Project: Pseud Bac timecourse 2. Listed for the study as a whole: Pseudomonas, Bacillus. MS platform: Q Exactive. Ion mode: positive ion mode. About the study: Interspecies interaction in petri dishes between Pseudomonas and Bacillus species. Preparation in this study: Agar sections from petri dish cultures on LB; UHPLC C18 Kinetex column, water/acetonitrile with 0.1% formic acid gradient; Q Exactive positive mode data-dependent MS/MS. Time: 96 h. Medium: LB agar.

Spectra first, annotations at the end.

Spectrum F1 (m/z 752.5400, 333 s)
(81.070 13) [C6H9+],
(83.086 10) [C6H11+],
(85.102 6) [C6H13+],
(95.086 18) [C7H11+],
(97.101 8) [C7H13+],
(109.101 11) [C8H13+],
(120.966 10),
(121.101 6) [C9H13+],
(164.009 12),
(325.275 5) [C20H37O3+],
(563.504 100) [C36H67O4+],
(611.501 7) [C33H72O7P+]
Spectrum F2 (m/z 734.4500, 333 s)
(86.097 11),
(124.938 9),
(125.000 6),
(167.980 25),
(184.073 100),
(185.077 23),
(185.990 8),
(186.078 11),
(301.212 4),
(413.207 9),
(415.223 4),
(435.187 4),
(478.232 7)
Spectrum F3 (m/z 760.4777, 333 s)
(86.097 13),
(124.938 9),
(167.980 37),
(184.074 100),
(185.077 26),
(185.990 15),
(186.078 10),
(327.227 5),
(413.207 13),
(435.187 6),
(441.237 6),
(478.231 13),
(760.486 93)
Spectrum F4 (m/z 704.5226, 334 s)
(81.070 13) [C6H9+],
(83.086 10) [C6H11+],
(85.101 6) [C6H13+],
(95.086 18) [C7H11+],
(97.101 6) [C7H13+],
(109.101 10) [C8H13+],
(121.101 5) [C9H13+],
(135.117 5) [C10H15+],
(563.503 100) [C36H67O4+]
Spectrum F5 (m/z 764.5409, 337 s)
(81.070 13) [C6H9+],
(83.086 11) [C6H11+],
(93.070 5) [C7H9+],
(95.085 18) [C7H11+],
(97.101 8) [C7H13+],
(109.102 7) [C8H13+],
(121.101 8) [C9H13+],
(123.117 4) [C9H15+],
(135.117 9) [C10H15+],
(149.133 5) [C11H17+],
(237.221 4) [C16H29O+],
(311.259 5) [C19H35O3+],
(575.504 100) [C37H67O4+]

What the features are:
F1 (752.5400): Level 3: PG 33:1 | C39H75O10P | [M+NH4]+.
F2 (734.4500): Unknown.
F3 (760.4777): Not annotated.
F4 (704.5226): Fragments are those of a phosphatidylethanolamine. Mass fits PE 33:1, C38H74NO8P, as [M+H]+.
F5 (764.5409): Level 3: PG 34:2 | C40H75O10P | [M+NH4]+. Only the total of carbons and double bonds is known.
